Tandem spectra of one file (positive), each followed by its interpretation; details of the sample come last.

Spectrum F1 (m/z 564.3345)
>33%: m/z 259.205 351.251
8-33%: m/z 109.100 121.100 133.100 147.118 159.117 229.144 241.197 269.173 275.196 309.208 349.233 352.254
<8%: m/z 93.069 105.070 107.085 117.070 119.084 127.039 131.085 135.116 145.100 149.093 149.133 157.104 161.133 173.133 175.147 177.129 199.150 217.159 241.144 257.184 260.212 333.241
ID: Ion C27H50NO11+, likely [M+NH4]+ of C27H46O11; structure open. Elutes at 155 s.
Assigned peaks: m/z 351.251 C21H35O4+; m/z 309.208 C21H27NO+•; m/z 269.173 C15H25O4+; m/z 259.205 C18H27O+; m/z 241.144 C13H21O4+; m/z 229.144 C12H21O4+; m/z 217.159 C15H21O+; m/z 175.147 C13H19+; m/z 173.133 C13H17+; m/z 149.133 C11H17+; m/z 131.085 C10H11+; m/z 117.070 C9H9+; m/z 109.100 C8H13+; m/z 107.085 C8H11+; m/z 93.069 C7H9+

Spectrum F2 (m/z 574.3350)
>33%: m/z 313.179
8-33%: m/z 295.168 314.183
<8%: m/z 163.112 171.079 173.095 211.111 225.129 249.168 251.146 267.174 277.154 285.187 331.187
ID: Ion C32H48NO8+, likely [M+NH4]+ of C32H44O8; structure open. Elutes at 156 s.
Assigned peaks: m/z 313.179 C20H25O3+; m/z 295.168 C20H23O2+; m/z 267.174 C19H23O+

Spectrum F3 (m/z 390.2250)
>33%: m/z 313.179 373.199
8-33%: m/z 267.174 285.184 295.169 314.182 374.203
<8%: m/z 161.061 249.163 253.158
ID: Ion C22H32NO5+, likely [M+NH4]+ of C22H28O5; structure open. Elutes at 186 s.
Assigned peaks: m/z 373.199 C22H29O5+ (loss of NH3); m/z 313.179 C20H25O3+ (loss of C2H7NO2); m/z 295.169 C20H23O2+ (loss of C2H9NO3); m/z 285.184 C19H25O2+ (loss of C3H7NO3); m/z 267.174 C19H23O+ (loss of C3H9NO4)

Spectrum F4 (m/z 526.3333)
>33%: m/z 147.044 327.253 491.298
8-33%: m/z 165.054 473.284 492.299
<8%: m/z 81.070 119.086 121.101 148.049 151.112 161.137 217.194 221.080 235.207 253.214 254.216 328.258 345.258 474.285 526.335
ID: Ion C28H48NO8+, likely [M+NH4]+ of C28H44O8; structure open. Class: Fatty Acyls. Elutes at 186 s.
Assigned peaks: m/z 526.335 C28H48NO8+ (precursor); m/z 491.298 C28H43O7+ (loss of H2O + NH3); m/z 327.253 C19H35O4+ (loss of C9H13NO4); m/z 253.214 C16H29O2+; m/z 221.080 C12H13O4+; m/z 165.054 C9H9O3+; m/z 147.044 C9H7O2+

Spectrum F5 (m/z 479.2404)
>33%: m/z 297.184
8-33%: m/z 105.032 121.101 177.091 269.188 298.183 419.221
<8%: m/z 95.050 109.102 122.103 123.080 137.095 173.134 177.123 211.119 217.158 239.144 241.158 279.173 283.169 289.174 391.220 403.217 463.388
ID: The ion is C29H35O6+. Class: Prenol lipids. Elutes at 190 s.
Assigned peaks: m/z 419.221 C27H31O4+ (loss of C2H4O2); m/z 297.184 C20H25O2+ (loss of C9H10O4); m/z 269.188 C19H25O+; m/z 239.144 C17H19O+; m/z 177.091 C11H13O2+

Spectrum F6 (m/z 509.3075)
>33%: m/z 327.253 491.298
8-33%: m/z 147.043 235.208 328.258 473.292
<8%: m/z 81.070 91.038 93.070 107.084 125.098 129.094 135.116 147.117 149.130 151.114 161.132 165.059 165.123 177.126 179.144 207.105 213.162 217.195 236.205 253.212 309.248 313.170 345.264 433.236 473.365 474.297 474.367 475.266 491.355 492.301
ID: Ion C28H45O8+, likely [M+H]+ of C28H44O8; structure open. Elutes at 191 s.
Assigned peaks: m/z 491.298 C28H43O7+ (loss of H2O); m/z 345.264 C19H37O5+ (loss of C9H8O3); m/z 327.253 C19H35O4+ (loss of C9H10O4); m/z 217.195 C16H25+; m/z 147.043 C9H7O2+

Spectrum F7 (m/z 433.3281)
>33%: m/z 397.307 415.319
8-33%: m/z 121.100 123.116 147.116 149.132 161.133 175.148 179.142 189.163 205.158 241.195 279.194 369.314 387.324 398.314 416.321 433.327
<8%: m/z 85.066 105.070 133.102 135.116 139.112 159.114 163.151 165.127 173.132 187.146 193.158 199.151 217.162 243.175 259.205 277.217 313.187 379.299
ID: The ion is C27H45O4+. Elutes at 192 s.
Assigned peaks: m/z 433.327 C27H45O4+ (precursor); m/z 415.319 C27H43O3+ (loss of H2O); m/z 397.307 C27H41O2+ (loss of 2 H2O); m/z 387.324 C26H43O2+ (loss of CH2O2); m/z 379.299 C27H39O+ (loss of 3 H2O); m/z 369.314 C26H41O+ (loss of CH2O2 + H2O); m/z 279.194 C17H27O3+ (loss of C10H18O); m/z 277.217 C18H29O2+ (loss of C9H16O2); m/z 259.205 C18H27O+ (loss of C9H18O3); m/z 241.195 C18H25+ (loss of C9H20O4); m/z 205.158 C14H21O+; m/z 189.163 C14H21+; m/z 179.142 C12H19O+; m/z 175.148 C13H19+; m/z 173.132 C13H17+; m/z 165.127 C11H17O+; m/z 149.132 C11H17+; m/z 139.112 C9H15O+; m/z 123.116 C9H15+

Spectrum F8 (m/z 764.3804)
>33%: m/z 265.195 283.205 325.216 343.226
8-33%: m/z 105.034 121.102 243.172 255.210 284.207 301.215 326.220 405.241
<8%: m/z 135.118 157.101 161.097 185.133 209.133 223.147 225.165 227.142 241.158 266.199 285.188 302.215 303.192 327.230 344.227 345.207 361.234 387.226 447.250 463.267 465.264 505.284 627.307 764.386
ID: Ion C39H58NO14+, likely [M+NH4]+ of C39H54O14; structure open. Elutes at 197 s.
Assigned peaks: m/z 764.386 C39H58NO14+ (precursor); m/z 465.264 C29H37O5+; m/z 447.250 C29H35O4+; m/z 405.241 C27H33O3+; m/z 343.226 C22H31O3+; m/z 327.230 C22H31O2+; m/z 325.216 C22H29O2+; m/z 301.215 C20H29O2+; m/z 283.205 C20H27O+; m/z 265.195 C20H25+; m/z 255.210 C19H27+; m/z 227.142 C16H19O+

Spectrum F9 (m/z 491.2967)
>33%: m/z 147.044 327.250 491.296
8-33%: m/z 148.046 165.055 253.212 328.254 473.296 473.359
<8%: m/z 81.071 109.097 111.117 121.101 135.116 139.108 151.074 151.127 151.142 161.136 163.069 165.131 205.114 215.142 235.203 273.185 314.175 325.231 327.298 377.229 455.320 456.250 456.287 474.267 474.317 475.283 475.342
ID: The ion is C28H43O7+. This ion alone may not settle the call. Elutes at 211 s.
Assigned peaks: m/z 491.296 C28H43O7+ (precursor); m/z 215.142 C15H19O+; m/z 165.055 C9H9O3+; m/z 151.074 C9H11O2+; m/z 147.044 C9H7O2+; m/z 111.117 C8H15+

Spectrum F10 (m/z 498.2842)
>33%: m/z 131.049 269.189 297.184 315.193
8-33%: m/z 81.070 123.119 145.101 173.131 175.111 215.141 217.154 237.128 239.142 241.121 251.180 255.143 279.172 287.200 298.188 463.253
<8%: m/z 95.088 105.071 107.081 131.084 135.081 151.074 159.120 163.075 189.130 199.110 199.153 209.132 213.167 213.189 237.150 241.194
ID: Ion C29H40NO6+, likely [M+NH4]+ of C29H36O6; structure open. Elutes at 211 s.
Assigned peaks: m/z 315.193 C20H27O3+ (loss of C9H13NO3); m/z 297.184 C20H25O2+; m/z 287.200 C19H27O2+; m/z 279.172 C20H23O+; m/z 269.189 C19H25O+; m/z 251.180 C19H23+; m/z 241.194 C18H25+; m/z 241.121 C16H17O2+; m/z 239.142 C17H19O+; m/z 237.128 C17H17O+; m/z 209.132 C16H17+; m/z 199.110 C14H15O+; m/z 175.111 C12H15O+; m/z 163.075 C10H11O2+; m/z 131.084 C10H11+; m/z 131.049 C9H7O+; m/z 81.070 C6H9+

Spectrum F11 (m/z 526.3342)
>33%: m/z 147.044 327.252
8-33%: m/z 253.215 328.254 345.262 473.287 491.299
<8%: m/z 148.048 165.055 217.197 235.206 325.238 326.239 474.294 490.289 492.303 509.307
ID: Ion C28H48NO8+, likely [M+NH4]+ of C28H44O8; structure open. Elutes at 225 s.
Assigned peaks: m/z 509.307 C28H45O8+ (loss of NH3); m/z 491.299 C28H43O7+ (loss of H2O + NH3); m/z 473.287 C28H41O6+ (loss of 2 H2O + NH3); m/z 345.262 C19H37O5+ (loss of C9H11NO3); m/z 327.252 C19H35O4+ (loss of C9H13NO4); m/z 253.215 C16H29O2+; m/z 235.206 C16H27O+; m/z 147.044 C9H7O2+

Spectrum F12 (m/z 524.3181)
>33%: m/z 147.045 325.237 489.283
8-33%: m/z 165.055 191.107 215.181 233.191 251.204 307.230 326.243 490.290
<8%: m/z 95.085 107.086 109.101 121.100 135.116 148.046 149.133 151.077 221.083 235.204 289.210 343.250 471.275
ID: Ion C28H46NO8+, likely [M+NH4]+ of C28H42O8; structure open. Elutes at 228 s.
Assigned peaks: m/z 490.290 C28H42O7+•; m/z 489.283 C28H41O7+ (loss of H2O + NH3); m/z 471.275 C28H39O6+ (loss of 2 H2O + NH3); m/z 325.237 C19H33O4+ (loss of C9H13NO4); m/z 235.204 C16H27O+; m/z 191.107 C12H15O2+; m/z 147.045 C9H7O2+

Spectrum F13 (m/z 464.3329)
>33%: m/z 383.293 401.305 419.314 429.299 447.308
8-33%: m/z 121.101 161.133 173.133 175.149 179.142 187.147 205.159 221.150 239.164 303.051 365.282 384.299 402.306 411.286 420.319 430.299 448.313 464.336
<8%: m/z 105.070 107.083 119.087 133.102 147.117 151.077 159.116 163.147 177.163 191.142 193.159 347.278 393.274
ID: The ion is C27H46NO5+. Elutes at 233 s.
Assigned peaks: m/z 464.336 C27H46NO5+ (precursor); m/z 447.308 C27H43O5+ (loss of NH3); m/z 429.299 C27H41O4+ (loss of H2O + NH3); m/z 419.314 C26H43O4+ (loss of CH3NO); m/z 411.286 C27H39O3+ (loss of 2 H2O + NH3); m/z 401.305 C26H41O3+ (loss of CH5NO2); m/z 384.299 C26H40O2+•; m/z 383.293 C26H39O2+ (loss of CH7NO3); m/z 365.282 C26H37O+ (loss of CH9NO4); m/z 347.278 C19H39O5+ (loss of C8H7N); m/z 239.164 C14H23O3+; m/z 205.159 C14H21O+; m/z 193.159 C13H21O+; m/z 191.142 C13H19O+; m/z 187.147 C14H19+; m/z 179.142 C12H19O+; m/z 177.163 C13H21+; m/z 173.133 C13H17+; m/z 163.147 C12H19+; m/z 105.070 C8H9+

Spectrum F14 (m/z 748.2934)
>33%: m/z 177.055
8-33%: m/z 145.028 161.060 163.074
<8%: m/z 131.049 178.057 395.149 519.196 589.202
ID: Ion C40H46NO13+, likely [M+NH4]+ of C40H42O13; structure open. Elutes at 237 s.
Candidates for C40H42O13 [M+NH4]+, with the chance of each: 49% Erythro-carolignan E, COc1cc(C=CC(=O)OCCCc2ccc(OC(COC(=O)C=Cc3ccc(O)c(OC)c3)C(O)c3ccc(O)c(OC)c3)c(OC)c2)ccc1O; 4% COc1ccc(C(O)C(COC(=O)C=Cc2ccc(O)c(OC)c2)Oc2ccc(CCCOC(=O)C=Cc3ccc(O)c(OC)c3)cc2OC)cc1O; 47% none of these
Assigned peaks: m/z 589.202 C33H33O10+ (loss of C7H13NO3); m/z 395.149 C23H23O6+; m/z 177.055 C10H9O3+; m/z 163.074 C10H11O2+; m/z 161.060 C10H9O2+; m/z 145.028 C9H5O2+; m/z 131.049 C9H7O+

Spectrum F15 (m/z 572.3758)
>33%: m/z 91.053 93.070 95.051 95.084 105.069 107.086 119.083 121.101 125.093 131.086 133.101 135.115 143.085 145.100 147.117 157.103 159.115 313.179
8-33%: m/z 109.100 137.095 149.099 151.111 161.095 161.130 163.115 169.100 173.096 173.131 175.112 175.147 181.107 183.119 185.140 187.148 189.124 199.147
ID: The ion is C30H54NO9+. Elutes at 239 s.
Assigned peaks: m/z 313.179 C20H25O3+; m/z 199.147 C15H19+; m/z 187.148 C14H19+; m/z 181.107 C7H17O5+; m/z 175.147 C13H19+; m/z 173.096 C12H13O+; m/z 169.100 C13H13+; m/z 161.095 C11H13O+; m/z 151.111 C10H15O+; m/z 143.085 C11H11+; m/z 131.086 C10H11+; m/z 107.086 C8H11+; m/z 105.069 C8H9+; m/z 93.070 C7H9+; m/z 91.053 C7H7+

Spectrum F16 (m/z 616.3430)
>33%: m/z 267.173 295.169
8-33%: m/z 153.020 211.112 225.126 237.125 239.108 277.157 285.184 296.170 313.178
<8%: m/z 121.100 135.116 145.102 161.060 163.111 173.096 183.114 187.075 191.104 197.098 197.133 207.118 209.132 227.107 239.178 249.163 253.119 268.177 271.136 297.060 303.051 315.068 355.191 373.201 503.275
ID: Ion C34H50NO9+, likely [M+NH4]+ of C34H46O9; structure open. Elutes at 244 s.
Assigned peaks: m/z 503.275 C32H39O5+ (loss of C2H11NO4); m/z 373.201 C22H29O5+; m/z 355.191 C22H27O4+; m/z 313.178 C20H25O3+; m/z 303.051 C15H11O7+; m/z 295.169 C20H23O2+; m/z 285.184 C19H25O2+; m/z 277.157 C20H21O+; m/z 267.173 C19H23O+; m/z 249.163 C19H21+; m/z 239.178 C18H23+; m/z 227.107 C15H15O2+; m/z 225.126 C16H17O+; m/z 211.112 C15H15O+; m/z 209.132 C16H17+; m/z 187.075 C12H11O2+; m/z 173.096 C12H13O+; m/z 163.111 C11H15O+; m/z 161.060 C10H9O2+

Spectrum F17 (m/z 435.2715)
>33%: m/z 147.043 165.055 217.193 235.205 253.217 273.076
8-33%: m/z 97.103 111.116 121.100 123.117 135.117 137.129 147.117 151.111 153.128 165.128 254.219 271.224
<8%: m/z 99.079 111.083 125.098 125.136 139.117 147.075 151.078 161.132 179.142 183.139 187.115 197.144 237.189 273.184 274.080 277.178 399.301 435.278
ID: Ion C25H39O6+, likely [M+H]+ of C25H38O6; structure open. Elutes at 246 s.
Assigned peaks: m/z 435.278 C25H39O6+ (precursor); m/z 277.178 C17H25O3+ (loss of C8H14O3); m/z 273.184 C18H25O2+ (loss of C7H14O4); m/z 235.205 C16H27O+; m/z 217.193 C16H25+; m/z 179.142 C12H19O+; m/z 165.128 C11H17O+; m/z 165.055 C9H9O3+; m/z 151.111 C10H15O+; m/z 147.043 C9H7O2+; m/z 123.117 C9H15+; m/z 111.116 C8H15+

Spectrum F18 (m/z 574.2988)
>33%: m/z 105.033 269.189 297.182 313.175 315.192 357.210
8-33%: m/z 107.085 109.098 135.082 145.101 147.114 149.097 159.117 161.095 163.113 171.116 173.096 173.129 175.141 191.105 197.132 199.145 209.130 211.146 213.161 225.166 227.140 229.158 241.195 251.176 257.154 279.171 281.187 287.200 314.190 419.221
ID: Ion C31H44NO9+, likely [M+NH4]+ of C31H40O9; structure open. Elutes at 251 s.
Candidates for C31H40O9 [M+NH4]+, with the chance of each: 22% CC(=O)OC1CC(O)C(C)=CC2C(OC(=O)c3ccccc3)C(C)CC2(OC(C)=O)C(=O)C(C)=CC(O)C1(C)C; 78% none of these
Assigned peaks: m/z 357.210 C15H33O9+; m/z 314.190 C23H24N+; m/z 297.182 C20H25O2+; m/z 287.200 C19H27O2+; m/z 269.189 C19H25O+; m/z 257.154 C17H21O2+; m/z 241.195 C18H25+; m/z 229.158 C16H21O+; m/z 197.132 C15H17+; m/z 173.096 C12H13O+; m/z 171.116 C13H15+; m/z 161.095 C11H13O+; m/z 107.085 C8H11+; m/z 105.033 C7H5O+

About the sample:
Source given for the study: eudicotyledons
MS platform: Maxis II q-TOF
Preparation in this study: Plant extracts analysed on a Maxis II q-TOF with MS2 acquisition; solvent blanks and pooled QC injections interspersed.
Project: Various plant parts
MassIVE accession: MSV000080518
